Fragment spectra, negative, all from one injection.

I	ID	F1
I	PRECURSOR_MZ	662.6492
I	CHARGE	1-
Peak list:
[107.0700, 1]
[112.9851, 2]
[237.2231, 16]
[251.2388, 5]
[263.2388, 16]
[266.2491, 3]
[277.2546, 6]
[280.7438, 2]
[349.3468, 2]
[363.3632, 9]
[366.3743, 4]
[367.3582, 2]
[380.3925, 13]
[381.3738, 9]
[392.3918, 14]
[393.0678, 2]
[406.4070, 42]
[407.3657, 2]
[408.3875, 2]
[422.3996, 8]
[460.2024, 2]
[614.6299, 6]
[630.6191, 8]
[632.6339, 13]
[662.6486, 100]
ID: Ion C43H84NO3-, likely [M-H]- of C43H85NO3; structure open. RT 15.4 min. Energy setting: 25.
Annotated peaks: 662.6486 C43H84NO3- precursor | 406.4070 C27H52NO- | 392.3918 C26H50NO- | 381.3738 C25H49O2- | 366.3743 C24H48NO- | 277.2546 C19H33O- | 266.2491 C17H32NO- | 263.2388 C18H31O- | 251.2388 C17H31O- | 237.2231 C16H29O-

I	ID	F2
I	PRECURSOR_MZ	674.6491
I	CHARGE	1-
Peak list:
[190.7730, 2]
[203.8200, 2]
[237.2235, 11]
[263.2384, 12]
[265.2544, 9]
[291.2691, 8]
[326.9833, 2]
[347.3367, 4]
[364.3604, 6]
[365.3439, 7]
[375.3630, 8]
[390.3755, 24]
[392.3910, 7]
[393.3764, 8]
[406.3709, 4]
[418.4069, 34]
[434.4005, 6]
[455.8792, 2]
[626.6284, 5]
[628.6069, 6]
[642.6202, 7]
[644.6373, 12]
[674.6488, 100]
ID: The ion is C44H84NO3-. RT 15.0 min. Energy setting: 25.
Annotated peaks: 674.6488 C44H84NO3- precursor | 644.6373 C43H82NO2- loss of CH2O | 642.6202 C43H80NO2- loss of CH4O | 628.6069 C42H78NO2- loss of C2H6O | 434.4005 C28H52NO2- | 418.4069 C28H52NO- | 406.3709 C26H48NO2- | 392.3910 C26H50NO- | 390.3755 C26H48NO- | 365.3439 C24H45O2- | 364.3604 C24H46NO- | 265.2544 C18H33O- | 263.2384 C18H31O- | 237.2235 C16H29O-

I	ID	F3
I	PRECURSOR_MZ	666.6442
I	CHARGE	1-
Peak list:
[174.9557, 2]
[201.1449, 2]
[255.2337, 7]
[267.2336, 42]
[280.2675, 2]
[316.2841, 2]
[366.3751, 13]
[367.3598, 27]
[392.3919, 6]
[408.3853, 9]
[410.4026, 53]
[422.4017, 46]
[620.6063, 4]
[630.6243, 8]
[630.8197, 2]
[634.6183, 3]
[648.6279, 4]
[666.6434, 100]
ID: Ion C42H84NO4-, likely [M-H]- of C42H85NO4; structure open. RT 14.6 min. Energy setting: 25.
Annotated peaks: 666.6434 C42H84NO4- precursor | 422.4017 C27H52NO2- | 410.4026 C26H52NO2- | 408.3853 C26H50NO2- | 392.3919 C26H50NO- | 367.3598 C24H47O2- | 366.3751 C24H48NO- | 267.2336 C17H31O2- | 255.2337 C16H31O2-

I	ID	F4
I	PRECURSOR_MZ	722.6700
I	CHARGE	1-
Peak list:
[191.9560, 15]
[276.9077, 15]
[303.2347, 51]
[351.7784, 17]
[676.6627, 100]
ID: The ion is C45H88NO5-. Class: Sphingolipids. RT 15.4 min. Energy setting: 25.
Annotated peaks: 676.6627 C44H86NO3- loss of CH2O2 | 303.2347 C20H31O2-

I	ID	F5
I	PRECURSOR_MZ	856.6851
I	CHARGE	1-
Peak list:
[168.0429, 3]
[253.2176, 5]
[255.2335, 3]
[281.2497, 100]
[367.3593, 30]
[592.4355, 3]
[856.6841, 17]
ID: The ion is C49H95NO8P-. RT 14.8 min. Energy setting: 25.
Annotated peaks: 856.6841 C49H95NO8P- precursor | 367.3593 C24H47O2- | 281.2497 C18H33O2- | 253.2176 C16H29O2-

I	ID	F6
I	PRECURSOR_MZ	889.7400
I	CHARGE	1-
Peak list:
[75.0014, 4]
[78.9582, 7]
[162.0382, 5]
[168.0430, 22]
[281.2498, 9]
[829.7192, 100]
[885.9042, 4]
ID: sphingomyelin; SM 44:0;O2; C49H101N2O6P; [M+HCOO]-. RT 15.2 min. Energy setting: 25.
Annotated peaks: 829.7192 C48H98N2O6P- loss of C2H4O2 | 281.2498 C18H33O2- | 168.0430 C4H11NO4P-

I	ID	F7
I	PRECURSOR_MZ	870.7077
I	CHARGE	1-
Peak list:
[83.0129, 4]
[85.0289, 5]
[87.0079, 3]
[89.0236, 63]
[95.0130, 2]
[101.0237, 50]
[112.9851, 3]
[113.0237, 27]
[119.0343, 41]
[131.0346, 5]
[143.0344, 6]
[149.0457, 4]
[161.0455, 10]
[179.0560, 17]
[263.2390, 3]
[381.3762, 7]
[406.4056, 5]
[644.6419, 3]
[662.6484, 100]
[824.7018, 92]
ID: The ion is C50H96NO10-. RT 14.7 min. Energy setting: 25.
Annotated peaks: 824.7018 C49H94NO8- loss of CH2O2 | 662.6484 C43H84NO3- | 406.4056 C27H52NO- | 179.0560 C6H11O6- | 161.0455 C6H9O5- | 149.0457 C5H9O5- | 143.0344 C6H7O4- | 131.0346 C5H7O4- | 85.0289 C4H5O2-

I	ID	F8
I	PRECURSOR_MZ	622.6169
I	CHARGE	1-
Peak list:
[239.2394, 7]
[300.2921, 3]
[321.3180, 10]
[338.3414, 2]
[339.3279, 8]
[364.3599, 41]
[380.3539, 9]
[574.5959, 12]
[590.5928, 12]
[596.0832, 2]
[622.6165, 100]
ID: The ion is C40H80NO3-. RT 14.5 min. Energy setting: 25.
Annotated peaks: 622.6165 C40H80NO3- precursor | 574.5959 C39H76NO- loss of CH4O2 | 380.3539 C24H46NO2- | 364.3599 C24H46NO- | 339.3279 C22H43O2- | 321.3180 C22H41O- | 300.2921 C18H38NO2- | 239.2394 C16H31O-

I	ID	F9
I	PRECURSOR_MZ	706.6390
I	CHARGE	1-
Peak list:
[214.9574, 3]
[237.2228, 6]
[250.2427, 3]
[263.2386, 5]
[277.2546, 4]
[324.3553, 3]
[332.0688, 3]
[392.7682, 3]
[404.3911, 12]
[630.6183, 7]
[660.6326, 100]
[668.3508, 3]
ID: The ion is C44H84NO5-. RT 14.6 min. Energy setting: 25.
Annotated peaks: 660.6326 C43H82NO3- loss of CH2O2 | 404.3911 C27H50NO- | 263.2386 C18H31O- | 237.2228 C16H29O-

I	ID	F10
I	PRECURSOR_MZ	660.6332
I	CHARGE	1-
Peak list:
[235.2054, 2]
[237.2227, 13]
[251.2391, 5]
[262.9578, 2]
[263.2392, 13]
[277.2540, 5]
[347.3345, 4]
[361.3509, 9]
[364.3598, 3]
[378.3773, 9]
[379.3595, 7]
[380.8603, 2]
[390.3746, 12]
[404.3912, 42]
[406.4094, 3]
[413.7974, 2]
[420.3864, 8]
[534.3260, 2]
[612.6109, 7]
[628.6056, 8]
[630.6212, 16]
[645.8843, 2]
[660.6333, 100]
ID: Ion C43H82NO3-, likely [M-H]- of C43H83NO3; structure open. Class: Sphingolipids. RT 14.5 min. Energy setting: 25.
Annotated peaks: 660.6333 C43H82NO3- precursor | 630.6212 C42H80NO2- loss of CH2O | 628.6056 C42H78NO2- loss of CH4O | 612.6109 C42H78NO- loss of CH4O2 | 420.3864 C27H50NO2- | 404.3912 C27H50NO- | 390.3746 C26H48NO- | 379.3595 C25H47O2- | 364.3598 C24H46NO- | 277.2540 C19H33O- | 263.2392 C18H31O- | 251.2391 C17H31O- | 237.2227 C16H29O-

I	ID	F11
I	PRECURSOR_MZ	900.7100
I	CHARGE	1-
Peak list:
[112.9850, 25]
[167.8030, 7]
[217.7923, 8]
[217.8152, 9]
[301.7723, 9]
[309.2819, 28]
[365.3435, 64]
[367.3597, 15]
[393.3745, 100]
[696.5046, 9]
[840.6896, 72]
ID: Ion C51H99NO9P-, likely [M+HCOO]- of C50H98NO7P; structure open. RT 15.2 min. Energy setting: 25.
Annotated peaks: 840.6896 C49H95NO7P- loss of C2H4O2 | 393.3745 C26H49O2- | 367.3597 C24H47O2- | 365.3435 C24H45O2-

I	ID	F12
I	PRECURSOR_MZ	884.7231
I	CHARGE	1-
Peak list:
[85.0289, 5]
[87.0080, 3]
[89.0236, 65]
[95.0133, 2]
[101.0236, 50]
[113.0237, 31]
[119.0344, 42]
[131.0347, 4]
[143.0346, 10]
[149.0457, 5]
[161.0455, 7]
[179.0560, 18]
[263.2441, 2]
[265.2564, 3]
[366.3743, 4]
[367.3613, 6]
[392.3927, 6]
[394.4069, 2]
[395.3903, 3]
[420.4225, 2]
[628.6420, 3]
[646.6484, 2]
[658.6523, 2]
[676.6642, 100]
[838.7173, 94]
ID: The ion is C51H98NO10-. Class: Sphingolipids. RT 15.2 min. Energy setting: 25.
Annotated peaks: 838.7173 C50H96NO8- loss of CH2O2 | 676.6642 C44H86NO3- | 366.3743 C24H48NO- | 179.0560 C6H11O6- | 161.0455 C6H9O5- | 149.0457 C5H9O5- | 143.0346 C6H7O4- | 131.0347 C5H7O4- | 119.0344 C4H7O4- | 85.0289 C4H5O2-

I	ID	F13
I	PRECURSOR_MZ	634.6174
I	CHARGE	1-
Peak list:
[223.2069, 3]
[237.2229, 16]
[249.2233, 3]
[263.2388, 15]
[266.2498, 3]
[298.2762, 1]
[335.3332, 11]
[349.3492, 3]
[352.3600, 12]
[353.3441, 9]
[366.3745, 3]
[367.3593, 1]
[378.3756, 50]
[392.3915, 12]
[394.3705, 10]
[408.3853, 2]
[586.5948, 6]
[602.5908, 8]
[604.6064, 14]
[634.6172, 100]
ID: The ion is C41H80NO3-. Class: Sphingolipids. RT 14.6 min. Energy setting: 25.
Annotated peaks: 634.6172 C41H80NO3- precursor | 604.6064 C40H78NO2- loss of CH2O | 602.5908 C40H76NO2- loss of CH4O | 586.5948 C40H76NO- loss of CH4O2 | 394.3705 C25H48NO2- | 392.3915 C26H50NO- | 378.3756 C25H48NO- | 366.3745 C24H48NO- | 353.3441 C23H45O2- | 352.3600 C23H46NO- | 349.3492 C24H45O- | 335.3332 C23H43O- | 266.2498 C17H32NO- | 263.2388 C18H31O- | 249.2233 C17H29O- | 237.2229 C16H29O- | 223.2069 C15H27O-

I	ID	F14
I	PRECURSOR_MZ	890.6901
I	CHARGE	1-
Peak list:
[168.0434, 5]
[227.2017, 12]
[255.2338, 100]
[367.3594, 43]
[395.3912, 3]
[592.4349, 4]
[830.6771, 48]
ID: The ion is C49H97NO10P-. RT 14.8 min. Energy setting: 25.
Annotated peaks: 367.3594 C24H47O2- | 255.2338 C16H31O2- | 227.2017 C14H27O2- | 168.0434 C4H11NO4P-

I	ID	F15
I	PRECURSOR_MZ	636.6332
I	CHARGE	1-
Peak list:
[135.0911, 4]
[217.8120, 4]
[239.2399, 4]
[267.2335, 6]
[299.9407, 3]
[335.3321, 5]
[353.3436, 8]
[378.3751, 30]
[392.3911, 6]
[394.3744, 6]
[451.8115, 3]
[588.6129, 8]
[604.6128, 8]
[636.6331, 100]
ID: Ion C41H82NO3-, likely [M-H]- of C41H83NO3; structure open. RT 15.0 min. Energy setting: 25.
Annotated peaks: 636.6331 C41H82NO3- precursor | 392.3911 C26H50NO- | 378.3751 C25H48NO- | 353.3436 C23H45O2- | 335.3321 C23H43O- | 267.2335 C17H31O2-

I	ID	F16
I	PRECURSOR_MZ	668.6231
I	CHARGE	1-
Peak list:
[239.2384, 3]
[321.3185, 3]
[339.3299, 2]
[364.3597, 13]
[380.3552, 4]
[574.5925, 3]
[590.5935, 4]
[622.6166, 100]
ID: The ion is C41H82NO5-. RT 14.5 min. Energy setting: 25.
Annotated peaks: 622.6166 C40H80NO3- loss of CH2O2 | 380.3552 C24H46NO2- | 364.3597 C24H46NO-

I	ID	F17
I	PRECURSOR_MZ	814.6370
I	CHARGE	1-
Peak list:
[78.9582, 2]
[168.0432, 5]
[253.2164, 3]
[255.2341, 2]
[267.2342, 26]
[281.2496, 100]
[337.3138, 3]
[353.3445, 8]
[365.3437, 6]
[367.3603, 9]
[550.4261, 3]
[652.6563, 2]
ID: phosphatidylethanolamine; PE 41:1; C46H90NO8P; [M-H]-. Only the total of carbons and double bonds is known. RT 14.6 min. Energy setting: 25.
Annotated peaks: 367.3603 C24H47O2- | 365.3437 C24H45O2- | 353.3445 C23H45O2- | 281.2496 C18H33O2- | 267.2342 C17H31O2- | 168.0432 C4H11NO4P-

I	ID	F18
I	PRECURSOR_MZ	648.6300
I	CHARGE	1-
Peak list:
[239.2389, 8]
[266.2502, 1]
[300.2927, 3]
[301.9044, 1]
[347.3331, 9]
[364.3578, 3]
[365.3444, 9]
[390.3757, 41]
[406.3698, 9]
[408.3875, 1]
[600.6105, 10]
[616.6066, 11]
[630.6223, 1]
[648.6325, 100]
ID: The ion is C42H82NO3-. RT 14.5 min. Energy setting: 25.
Annotated peaks: 648.6325 C42H82NO3- precursor | 616.6066 C41H78NO2- loss of CH4O | 600.6105 C41H78NO- loss of CH4O2 | 406.3698 C26H48NO2- | 390.3757 C26H48NO- | 365.3444 C24H45O2- | 347.3331 C24H43O- | 239.2389 C16H31O-

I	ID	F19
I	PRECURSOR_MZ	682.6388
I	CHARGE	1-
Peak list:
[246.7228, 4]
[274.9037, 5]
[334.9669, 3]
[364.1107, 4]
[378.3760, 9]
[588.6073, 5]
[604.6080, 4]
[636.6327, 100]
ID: The ion is C42H84NO5-. RT 15.0 min. Energy setting: 25.
Annotated peaks: 636.6327 C41H82NO3- loss of CH2O2 | 378.3760 C25H48NO-

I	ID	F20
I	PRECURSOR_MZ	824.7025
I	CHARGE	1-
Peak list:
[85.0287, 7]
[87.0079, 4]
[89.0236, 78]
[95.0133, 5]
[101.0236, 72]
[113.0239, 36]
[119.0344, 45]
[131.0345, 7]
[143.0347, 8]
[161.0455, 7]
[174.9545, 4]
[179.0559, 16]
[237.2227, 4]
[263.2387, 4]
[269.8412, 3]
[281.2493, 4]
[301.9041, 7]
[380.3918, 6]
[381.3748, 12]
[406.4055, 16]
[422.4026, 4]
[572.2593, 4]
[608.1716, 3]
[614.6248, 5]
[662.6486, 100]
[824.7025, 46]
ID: Ion C49H94NO8-, likely [M-H]- of C49H95NO8; structure open. RT 14.5 min. Energy setting: 25.
Annotated peaks: 824.7025 C49H94NO8- precursor | 662.6486 C43H84NO3- | 614.6248 C42H80NO- | 406.4055 C27H52NO- | 381.3748 C25H49O2- | 380.3918 C25H50NO- | 263.2387 C18H31O- | 237.2227 C16H29O- | 179.0559 C6H11O6- | 161.0455 C6H9O5- | 143.0347 C6H7O4- | 131.0345 C5H7O4- | 119.0344 C4H7O4- | 113.0239 C5H5O3- | 95.0133 C5H3O2-

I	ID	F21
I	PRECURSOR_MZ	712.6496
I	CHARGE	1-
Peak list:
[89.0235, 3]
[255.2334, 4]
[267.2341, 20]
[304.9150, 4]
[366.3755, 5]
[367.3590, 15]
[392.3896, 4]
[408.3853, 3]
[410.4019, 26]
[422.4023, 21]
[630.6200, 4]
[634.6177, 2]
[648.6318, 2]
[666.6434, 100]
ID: The ion is C43H86NO6-. RT 14.6 min. Energy setting: 25.
Annotated peaks: 666.6434 C42H84NO4- loss of CH2O2 | 630.6200 C42H80NO2- loss of CH6O4 | 422.4023 C27H52NO2- | 410.4019 C26H52NO2- | 367.3590 C24H47O2- | 366.3755 C24H48NO- | 267.2341 C17H31O2-

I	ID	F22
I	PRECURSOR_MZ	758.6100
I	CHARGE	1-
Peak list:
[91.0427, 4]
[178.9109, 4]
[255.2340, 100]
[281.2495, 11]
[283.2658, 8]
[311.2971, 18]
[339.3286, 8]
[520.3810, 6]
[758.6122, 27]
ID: Ion C43H85NO7P-, likely [M-H]- of C43H86NO7P; structure open. Class: Glycerophospholipids. RT 14.6 min. Energy setting: 25.
Annotated peaks: 758.6122 C43H85NO7P- precursor | 339.3286 C22H43O2- | 311.2971 C20H39O2- | 283.2658 C18H35O2- | 281.2495 C18H33O2- | 255.2340 C16H31O2-

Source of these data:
Sample origin: Homo sapiens
Acquired on: ABI Sciex 6600 TripleTOF
Run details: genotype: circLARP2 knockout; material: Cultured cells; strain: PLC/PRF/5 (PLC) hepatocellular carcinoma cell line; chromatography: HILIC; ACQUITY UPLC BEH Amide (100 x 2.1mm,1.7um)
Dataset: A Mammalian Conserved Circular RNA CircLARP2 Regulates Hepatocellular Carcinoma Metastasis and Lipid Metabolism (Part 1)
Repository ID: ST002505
